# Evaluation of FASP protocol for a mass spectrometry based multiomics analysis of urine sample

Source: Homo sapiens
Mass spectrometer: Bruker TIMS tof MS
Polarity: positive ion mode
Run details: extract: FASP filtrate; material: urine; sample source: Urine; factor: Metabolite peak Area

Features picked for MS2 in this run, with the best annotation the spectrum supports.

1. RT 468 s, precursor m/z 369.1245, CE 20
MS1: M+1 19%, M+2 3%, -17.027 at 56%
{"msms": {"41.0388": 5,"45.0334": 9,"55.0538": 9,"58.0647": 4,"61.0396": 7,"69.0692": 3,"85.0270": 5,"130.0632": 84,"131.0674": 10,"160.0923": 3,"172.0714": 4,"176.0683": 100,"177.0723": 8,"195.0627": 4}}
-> Likely formula C16H17NO8 ([M+NH4]+, ion C16H21N2O8+).
Fragment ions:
41.0388 C3H5+
45.0334 C2H5O+
55.0538 C4H7+
58.0647 C3H8N+
85.0270 C4H5O2+
130.0632 C9H8N+
176.0683 C10H10NO2+ (loss of C6H11NO6)
Ranked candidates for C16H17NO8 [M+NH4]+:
Indolylacetylglucuronide, O=C(Cc1c[nH]c2ccccc12)OC1OC(C(=O)O)C(O)C(O)C1O: 33%
none of these: 67%

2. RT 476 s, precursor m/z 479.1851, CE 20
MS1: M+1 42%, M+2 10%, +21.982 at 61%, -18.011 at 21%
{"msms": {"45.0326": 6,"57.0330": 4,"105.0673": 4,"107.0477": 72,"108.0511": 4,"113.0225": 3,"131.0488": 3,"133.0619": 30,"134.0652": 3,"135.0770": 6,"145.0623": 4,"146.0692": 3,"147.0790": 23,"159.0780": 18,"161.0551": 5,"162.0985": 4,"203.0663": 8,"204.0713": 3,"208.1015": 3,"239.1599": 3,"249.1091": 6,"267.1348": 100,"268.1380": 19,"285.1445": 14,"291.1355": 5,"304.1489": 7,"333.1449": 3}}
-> Likely formula C24H30O10 ([M+H]+, ion C24H31O10+). Likely class: Lignan glycosides.
Fragment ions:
45.0326 C2H5O+
107.0477 C7H7O+
145.0623 C10H9O+
147.0790 C10H11O+
159.0780 C11H11O+
249.1091 C14H17O4+
267.1348 C18H19O2+
285.1445 C18H21O3+ (loss of C6H10O7)
Ranked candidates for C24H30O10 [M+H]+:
Enterodiol glucuronide, O=C(O)C1OC(Oc2cccc(CC(CO)C(CO)Cc3cccc(O)c3)c2)C(O)C(O)C1O: 11%
none of these: 89%

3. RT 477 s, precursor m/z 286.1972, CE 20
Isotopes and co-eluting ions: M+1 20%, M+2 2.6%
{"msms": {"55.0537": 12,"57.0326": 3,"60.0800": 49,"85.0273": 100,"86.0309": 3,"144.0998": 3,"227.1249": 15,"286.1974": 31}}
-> The ion is C15H28NO4+. Likely class: Fatty Acyls.
Fragment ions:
55.0537 C4H7+
60.0800 C3H10N+
85.0273 C4H5O2+
227.1249 C12H19O4+ (loss of C3H9N)
286.1974 precursor

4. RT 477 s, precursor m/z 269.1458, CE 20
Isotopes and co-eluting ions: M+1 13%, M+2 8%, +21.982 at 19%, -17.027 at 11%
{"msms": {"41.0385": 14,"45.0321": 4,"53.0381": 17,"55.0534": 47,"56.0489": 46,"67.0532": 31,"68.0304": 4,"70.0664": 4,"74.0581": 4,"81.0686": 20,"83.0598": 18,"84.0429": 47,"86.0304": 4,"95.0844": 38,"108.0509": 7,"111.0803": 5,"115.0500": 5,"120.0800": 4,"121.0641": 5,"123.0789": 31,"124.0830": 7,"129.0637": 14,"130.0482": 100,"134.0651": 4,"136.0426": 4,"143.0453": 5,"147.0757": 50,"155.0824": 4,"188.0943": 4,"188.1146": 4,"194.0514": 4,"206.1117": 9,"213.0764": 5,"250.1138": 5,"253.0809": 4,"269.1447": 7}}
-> Likely formula C13H20N2O4 ([M+H]+, ion C13H21N2O4+). Likely class: Carboxylic acids and derivatives.
Fragment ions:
41.0385 C3H5+
45.0321 C2H5O+
53.0381 C4H5+
55.0534 C4H7+
56.0489 C3H6N+
67.0532 C5H7+
74.0581 C3H8NO+ (loss of C10H13NO3)
81.0686 C6H9+ (loss of C7H12N2O4)
83.0598 C4H7N2+ (loss of C9H14O4)
84.0429 C4H6NO+ (loss of C9H15NO3)
95.0844 C7H11+ (loss of C6H10N2O4)
111.0803 C7H11O+ (loss of C6H10N2O3)
115.0500 C4H7N2O2+ (loss of C9H14O2)
120.0800 C8H10N+ (loss of C5H11NO4)
121.0641 C8H9O+ (loss of C5H12N2O3)
123.0789 C8H11O+ (loss of C5H10N2O3)
129.0637 C5H9N2O2+ (loss of C8H12O2)
130.0482 C5H8NO3+ (loss of C8H13NO)
143.0453 C5H7N2O3+ (loss of C8H14O)
147.0757 C5H11N2O3+ (loss of C8H10O)

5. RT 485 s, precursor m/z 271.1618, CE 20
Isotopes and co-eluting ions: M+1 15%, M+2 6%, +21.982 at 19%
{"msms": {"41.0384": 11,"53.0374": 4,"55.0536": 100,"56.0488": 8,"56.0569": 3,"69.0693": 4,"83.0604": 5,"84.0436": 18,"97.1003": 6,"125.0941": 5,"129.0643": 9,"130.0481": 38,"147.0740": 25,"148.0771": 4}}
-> The ion is C13H23N2O4+. Likely class: Carboxylic acids and derivatives.
Fragment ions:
41.0384 C3H5+
55.0536 C4H7+
56.0488 C3H6N+
83.0604 C4H7N2+ (loss of C9H16O4)
84.0436 C4H6NO+ (loss of C9H17NO3)
97.1003 C7H13+ (loss of C6H10N2O4)
125.0941 C8H13O+ (loss of C5H10N2O3)
129.0643 C5H9N2O2+ (loss of C8H14O2)
130.0481 C5H8NO3+ (loss of C8H15NO)
147.0740 C5H11N2O3+ (loss of C8H12O)

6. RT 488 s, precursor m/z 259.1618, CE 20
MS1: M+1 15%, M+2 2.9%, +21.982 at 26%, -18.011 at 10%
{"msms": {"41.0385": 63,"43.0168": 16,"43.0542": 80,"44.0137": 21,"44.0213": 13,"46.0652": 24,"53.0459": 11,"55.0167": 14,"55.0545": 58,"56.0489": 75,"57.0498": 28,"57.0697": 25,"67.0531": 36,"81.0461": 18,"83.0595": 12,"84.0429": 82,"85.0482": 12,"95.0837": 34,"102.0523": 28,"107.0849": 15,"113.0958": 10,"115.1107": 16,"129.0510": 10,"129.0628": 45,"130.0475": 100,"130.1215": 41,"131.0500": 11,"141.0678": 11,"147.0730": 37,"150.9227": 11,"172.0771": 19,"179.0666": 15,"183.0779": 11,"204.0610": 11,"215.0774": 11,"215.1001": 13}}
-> Likely formula C12H22N2O4 ([M+H]+, ion C12H23N2O4+). Likely class: Carboxylic acids and derivatives.
Fragment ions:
41.0385 C3H5+
43.0168 C2H3O+
43.0542 C3H7+
44.0137 CH2NO+
46.0652 C2H8N+
55.0167 C3H3O+
55.0545 C4H7+
56.0489 C3H6N+
57.0697 C4H9+
67.0531 C5H7+ (loss of C7H16N2O4)
81.0461 C4H5N2+ (loss of C8H18O4)
83.0595 C4H7N2+ (loss of C8H16O4)
84.0429 C4H6NO+ (loss of C8H17NO3)
95.0837 C7H11+ (loss of C5H12N2O4)
107.0849 C8H11+ (loss of C4H12N2O4)
113.0958 C7H13O+ (loss of C5H10N2O3)
115.1107 C7H15O+ (loss of C5H8N2O3)
130.0475 C5H8NO3+ (loss of C7H15NO)
130.1215 C7H16NO+ (loss of C5H7NO3)
141.0678 C11H9+ (loss of CH14N2O4)
215.1001 C9H15N2O4+ (loss of C3H8)
Ranked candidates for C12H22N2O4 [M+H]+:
Gln-C7:0, CCCCCCC(=O)NC(CCC(N)=O)C(=O)O: 7%
4-methylhexanoylglutamine, CCC(C)CCC(=O)NC(CCC(N)=O)C(=O)O: 3%
none of these: 90%

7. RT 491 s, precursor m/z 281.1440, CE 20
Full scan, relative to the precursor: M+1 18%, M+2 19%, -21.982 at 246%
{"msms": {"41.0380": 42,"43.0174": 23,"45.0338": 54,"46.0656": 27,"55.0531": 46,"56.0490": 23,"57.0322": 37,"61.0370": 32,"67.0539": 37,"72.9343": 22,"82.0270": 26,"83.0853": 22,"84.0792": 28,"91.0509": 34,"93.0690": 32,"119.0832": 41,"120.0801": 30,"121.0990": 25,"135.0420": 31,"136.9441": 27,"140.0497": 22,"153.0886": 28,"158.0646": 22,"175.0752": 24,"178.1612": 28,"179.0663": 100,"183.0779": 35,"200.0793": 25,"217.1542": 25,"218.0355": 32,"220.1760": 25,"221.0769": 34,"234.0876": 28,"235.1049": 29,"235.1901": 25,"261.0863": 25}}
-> Likely formula C12H22N2O4 ([M+Na]+, ion C12H22N2NaO4+). Likely class: Carboxylic acids and derivatives. Another ion of the same compound would help confirm this.
Fragment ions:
41.0380 C3H5+
43.0174 C2H3O+
45.0338 C2H5O+
46.0656 C2H8N+
55.0531 C4H7+
56.0490 C3H6N+
57.0322 C3H5O+
67.0539 C5H7+
83.0853 C6H11+ (loss of C6H11N2NaO4)
84.0792 C5H10N+ (loss of C7H12NNaO4)
93.0690 C7H9+ (loss of C5H13N2NaO4)
120.0801 C8H10N+ (loss of C4H12NNaO4)
140.0497 C10H6N+ (loss of C2H16NNaO4)
175.0752 C11H11O2+ (loss of CH11N2NaO2)
179.0663 C8H12NaO3+ (loss of C4H10N2O)
217.1542 C10H21N2O3+ (loss of C2HNaO)
221.0769 C10H14NaO4+ (loss of C2H8N2)
235.1049 C10H16N2NaO3+ (loss of C2H6O)

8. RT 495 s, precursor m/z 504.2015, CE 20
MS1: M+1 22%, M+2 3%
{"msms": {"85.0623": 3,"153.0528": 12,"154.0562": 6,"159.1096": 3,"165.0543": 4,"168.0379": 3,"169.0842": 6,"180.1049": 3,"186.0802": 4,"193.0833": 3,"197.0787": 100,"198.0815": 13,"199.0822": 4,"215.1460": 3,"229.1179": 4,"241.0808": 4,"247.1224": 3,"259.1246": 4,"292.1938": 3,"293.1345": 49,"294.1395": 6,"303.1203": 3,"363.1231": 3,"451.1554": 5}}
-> Likely formula C22H30O12 ([M+NH4]+, ion C22H34NO12+).
Fragment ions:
153.0528 C8H9O3+
169.0842 C9H13O3+
197.0787 C10H13O4+
293.1345 C16H21O5+
451.1554 C22H27O10+ (loss of 2 H2O + NH3)

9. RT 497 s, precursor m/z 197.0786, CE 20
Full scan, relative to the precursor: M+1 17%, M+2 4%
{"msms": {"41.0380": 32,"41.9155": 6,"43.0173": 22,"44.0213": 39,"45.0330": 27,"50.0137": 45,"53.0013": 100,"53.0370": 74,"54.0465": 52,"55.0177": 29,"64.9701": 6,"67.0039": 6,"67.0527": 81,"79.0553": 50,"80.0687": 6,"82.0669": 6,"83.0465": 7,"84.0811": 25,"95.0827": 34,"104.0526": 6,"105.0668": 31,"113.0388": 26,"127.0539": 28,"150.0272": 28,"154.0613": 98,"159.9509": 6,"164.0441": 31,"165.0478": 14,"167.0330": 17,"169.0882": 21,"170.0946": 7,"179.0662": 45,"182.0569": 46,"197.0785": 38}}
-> Precursor ion composition C10H13O4+; no structure assigned. Possibly an in-source product of 8.
Fragment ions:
41.0380 C3H5+ (loss of C7H8O4)
43.0173 C2H3O+ (loss of C8H10O3)
45.0330 C2H5O+ (loss of C8H8O3)
53.0013 C3HO+ (loss of C7H12O3)
53.0370 C4H5+ (loss of C6H8O4)
55.0177 C3H3O+ (loss of C7H10O3)
67.0039 H3O4+ (loss of C10H10)
67.0527 C5H7+ (loss of C5H6O4)
79.0553 C6H7+ (loss of C4H6O4)
113.0388 C9H5+ (loss of CH8O4)
167.0330 C8H7O4+ (loss of C2H6)
197.0785 precursor

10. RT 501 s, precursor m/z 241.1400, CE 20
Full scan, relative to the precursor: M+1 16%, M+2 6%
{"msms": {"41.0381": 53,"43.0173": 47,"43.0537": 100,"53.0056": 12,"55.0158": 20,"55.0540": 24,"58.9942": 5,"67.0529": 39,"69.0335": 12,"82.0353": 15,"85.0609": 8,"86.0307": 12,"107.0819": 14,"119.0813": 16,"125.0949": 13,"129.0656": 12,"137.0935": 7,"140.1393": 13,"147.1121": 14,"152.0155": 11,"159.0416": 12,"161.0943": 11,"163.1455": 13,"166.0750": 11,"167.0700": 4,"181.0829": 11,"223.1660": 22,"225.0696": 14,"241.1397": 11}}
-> The ion is C13H21O4+. May be an in-source fragment.
Fragment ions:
41.0381 C3H5+
43.0173 C2H3O+ (loss of C11H18O3)
43.0537 C3H7+ (loss of C10H14O4)
55.0158 C3H3O+ (loss of C10H18O3)
55.0540 C4H7+ (loss of C9H14O4)
67.0529 C5H7+ (loss of C8H14O4)
69.0335 C4H5O+ (loss of C9H16O3)
125.0949 C8H13O+ (loss of C5H8O3)
137.0935 C9H13O+ (loss of C4H8O3)
161.0943 C11H13O+ (loss of C2H8O3)
163.1455 C12H19+ (loss of CH2O4)
167.0700 C9H11O3+ (loss of C4H10O)
181.0829 C10H13O3+ (loss of C3H8O)
241.1397 precursor

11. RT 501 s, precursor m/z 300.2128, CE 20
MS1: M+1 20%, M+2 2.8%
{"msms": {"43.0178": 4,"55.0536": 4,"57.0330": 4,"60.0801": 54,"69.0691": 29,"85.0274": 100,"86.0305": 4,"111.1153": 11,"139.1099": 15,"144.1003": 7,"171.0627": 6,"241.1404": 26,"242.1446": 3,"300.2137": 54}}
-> The ion is C16H30NO4+. Likely class: Fatty Acyls.
Fragment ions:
43.0178 C2H3O+
60.0801 C3H10N+
69.0691 C5H9+
85.0274 C4H5O2+
111.1153 C8H15+ (loss of C8H15NO4)
139.1099 C9H15O+ (loss of C7H15NO3)
144.1003 C7H14NO2+ (loss of C9H16O2)
171.0627 C8H11O4+ (loss of C8H19N)
241.1404 C13H21O4+ (loss of C3H9N)
300.2137 precursor

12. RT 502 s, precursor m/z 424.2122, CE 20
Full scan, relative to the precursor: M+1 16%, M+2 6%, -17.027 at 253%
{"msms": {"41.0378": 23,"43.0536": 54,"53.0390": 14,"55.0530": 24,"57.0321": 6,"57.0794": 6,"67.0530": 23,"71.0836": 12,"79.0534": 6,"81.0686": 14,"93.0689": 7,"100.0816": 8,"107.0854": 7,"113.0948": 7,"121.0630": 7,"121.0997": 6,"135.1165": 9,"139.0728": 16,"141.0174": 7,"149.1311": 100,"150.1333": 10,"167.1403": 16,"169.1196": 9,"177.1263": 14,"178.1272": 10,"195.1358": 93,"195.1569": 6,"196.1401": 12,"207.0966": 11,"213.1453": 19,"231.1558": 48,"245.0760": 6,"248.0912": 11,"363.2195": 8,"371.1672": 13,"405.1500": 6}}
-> Likely formula C18H30O10 ([M+NH4]+, ion C18H34NO10+).
Fragment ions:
41.0378 C3H5+
43.0536 C3H7+
53.0390 C4H5+
55.0530 C4H7+
57.0321 C3H5O+
67.0530 C5H7+
71.0836 C5H11+
79.0534 C6H7+
81.0686 C6H9+
93.0689 C7H9+
107.0854 C8H11+
113.0948 C7H13O+
121.0630 C8H9O+
121.0997 C9H13+
135.1165 C10H15+
139.0728 C8H11O2+
141.0174 C6H5O4+
149.1311 C11H17+
167.1403 C11H19O+
169.1196 C10H17O2+
177.1263 C12H17O+
195.1358 C12H19O2+
213.1453 C12H21O3+
231.1558 C12H23O4+ (loss of C6H11NO6)
371.1672 C18H27O8+ (loss of 2 H2O + NH3)

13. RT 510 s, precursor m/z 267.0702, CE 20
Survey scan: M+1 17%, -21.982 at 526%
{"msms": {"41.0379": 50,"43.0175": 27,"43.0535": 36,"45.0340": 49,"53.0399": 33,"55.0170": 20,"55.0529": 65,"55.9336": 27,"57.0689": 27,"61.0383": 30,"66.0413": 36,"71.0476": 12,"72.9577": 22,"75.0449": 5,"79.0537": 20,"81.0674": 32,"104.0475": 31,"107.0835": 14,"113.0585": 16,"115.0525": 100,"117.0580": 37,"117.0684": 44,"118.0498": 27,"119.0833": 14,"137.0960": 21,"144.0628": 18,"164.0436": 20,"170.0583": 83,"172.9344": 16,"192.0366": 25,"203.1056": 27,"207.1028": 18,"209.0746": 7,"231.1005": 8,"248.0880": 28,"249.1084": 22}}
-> Likely formula C13H12N2O3 ([M+Na]+, ion C13H12N2NaO3+). Likely class: Carboxylic acids and derivatives. Another ion of the same compound would help confirm this.
Fragment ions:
41.0379 C3H5+
43.0175 C2H3O+
43.0535 C3H7+
45.0340 C2H5O+
53.0399 C4H5+
55.0529 C4H7+
71.0476 C4H7O+ (loss of C9H5N2NaO2)
75.0449 C3H7O2+ (loss of C10H5N2NaO)
79.0537 C6H7+ (loss of C7H5N2NaO3)
118.0498 C4H8NO3+ (loss of C9H4NNa)

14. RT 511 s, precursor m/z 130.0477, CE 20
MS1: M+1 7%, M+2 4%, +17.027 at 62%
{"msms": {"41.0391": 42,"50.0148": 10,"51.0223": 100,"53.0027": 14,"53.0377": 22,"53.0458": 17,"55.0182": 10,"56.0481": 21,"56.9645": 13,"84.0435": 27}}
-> The ion is C5H8NO3+. May be an in-source fragment.
Fragment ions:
41.0391 C3H5+ (loss of C2H3NO3)
51.0223 C4H3+ (loss of CH5NO3)
53.0027 C3HO+ (loss of C2H7NO2)
53.0377 C4H5+ (loss of CH3NO3)
55.0182 C3H3O+ (loss of C2H5NO2)
56.0481 C3H6N+ (loss of C2H2O3)
84.0435 C4H6NO+ (loss of CH2O2)

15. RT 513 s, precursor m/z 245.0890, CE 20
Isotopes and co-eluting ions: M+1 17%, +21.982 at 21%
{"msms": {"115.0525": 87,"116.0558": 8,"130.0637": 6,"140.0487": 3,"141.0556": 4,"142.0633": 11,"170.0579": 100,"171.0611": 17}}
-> Likely formula C13H12N2O3 ([M+H]+, ion C13H13N2O3+). Likely class: Carboxylic acids and derivatives.
Fragment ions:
115.0525 C9H7+ (loss of C4H6N2O3)
130.0637 C9H8N+ (loss of C4H5NO3)
141.0556 C7H9O3+ (loss of C6H4N2)
142.0633 C10H8N+ (loss of C3H5NO3)
170.0579 C11H8NO+ (loss of C2H5NO2)
Ranked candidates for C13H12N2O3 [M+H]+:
Indolyl-3-acryloylglycine, O=C(O)CNC(=O)C=Cc1c[nH]c2ccccc12: 30%
2-[3-(1H-indol-2-yl)prop-2-enoylamino]acetic acid, O=C(O)CNC(=O)C=Cc1cc2ccccc2[nH]1: 18%
none of these: 52%

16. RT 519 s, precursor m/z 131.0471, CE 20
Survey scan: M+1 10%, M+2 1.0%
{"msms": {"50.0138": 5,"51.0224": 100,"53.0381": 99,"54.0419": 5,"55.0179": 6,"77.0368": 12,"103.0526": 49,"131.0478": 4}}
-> The ion is C9H7O+. May be an in-source fragment.
Fragment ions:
51.0224 C4H3+ (loss of C5H4O)
55.0179 C3H3O+ (loss of C6H4)
77.0368 C6H5+ (loss of C3H2O)
103.0526 C8H7+ (loss of CO)
131.0478 precursor

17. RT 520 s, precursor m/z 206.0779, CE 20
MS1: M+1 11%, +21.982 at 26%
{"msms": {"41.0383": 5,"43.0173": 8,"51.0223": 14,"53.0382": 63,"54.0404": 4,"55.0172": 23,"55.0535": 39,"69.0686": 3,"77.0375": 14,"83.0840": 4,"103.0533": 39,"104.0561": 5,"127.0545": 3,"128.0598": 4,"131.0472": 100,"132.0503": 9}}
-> The ion is C11H12NO3+.
Fragment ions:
41.0383 C3H5+ (loss of C8H7NO3)
43.0173 C2H3O+ (loss of C9H9NO2)
51.0223 C4H3+ (loss of C7H9NO3)
53.0382 C4H5+ (loss of C7H7NO3)
55.0172 C3H3O+ (loss of C8H9NO2)
55.0535 C4H7+ (loss of C7H5NO3)
77.0375 C6H5+ (loss of C5H7NO3)
103.0533 C8H7+ (loss of C3H5NO3)
131.0472 C9H7O+ (loss of C2H5NO2)

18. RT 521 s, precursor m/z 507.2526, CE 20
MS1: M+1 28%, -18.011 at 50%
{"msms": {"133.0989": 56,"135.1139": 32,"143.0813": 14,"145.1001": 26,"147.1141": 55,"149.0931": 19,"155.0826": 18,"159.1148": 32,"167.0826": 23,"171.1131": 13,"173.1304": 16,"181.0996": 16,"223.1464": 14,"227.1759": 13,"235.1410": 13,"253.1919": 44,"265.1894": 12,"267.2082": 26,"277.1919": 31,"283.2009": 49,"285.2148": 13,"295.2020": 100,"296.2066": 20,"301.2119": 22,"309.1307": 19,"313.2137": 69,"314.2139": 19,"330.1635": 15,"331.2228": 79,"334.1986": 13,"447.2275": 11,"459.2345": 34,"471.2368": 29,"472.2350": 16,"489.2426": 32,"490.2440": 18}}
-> The ion is C27H39O9+. Likely class: Steroids and steroid derivatives.
Fragment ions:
133.0989 C10H13+
145.1001 C11H13+
159.1148 C12H15+
173.1304 C13H17+
181.0996 C14H13+
223.1464 C17H19+
227.1759 C17H23+
253.1919 C19H25+
267.2082 C20H27+
277.1919 C21H25+
283.2009 C20H27O+
295.2020 C21H27O+
301.2119 C20H29O2+
309.1307 C16H21O6+ (loss of C11H18O3)
313.2137 C21H29O2+ (loss of C6H10O7)
331.2228 C21H31O3+ (loss of C6H8O6)
459.2345 C26H35O7+ (loss of CH4O2)
471.2368 C27H35O7+ (loss of 2 H2O)
489.2426 C27H37O8+ (loss of H2O)
Ranked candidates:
Cortolone-3-glucuronide, CC12CC(OC3OC(C(=O)O)C(O)C(O)C3O)CCC1CCC1C2C(=O)CC2(C)C1CCC2(O)C(O)CO as [M+H-2H2O]+: 18%
CC12CCC(OC3OC(C(=O)O)C(O)C(O)C3O)CC1CCC1C2C(O)CC2(C)C1CCC2(O)C(=O)CO as [M+H-2H2O]+: 11%
CC12CC(=O)C3C(CCC4CC(OC5OC(C(=O)O)C(O)C(O)C5O)CCC43C)C1CCC2C(=O)CO as [M+H-H2O]+: 6%
CC12CC(=O)C3C(CCC4CC(O)CCC43C)C1CCC2C(=O)COC1OC(C(=O)O)C(O)C(O)C1O as [M+H-H2O]+: 4%
none of these: 61%
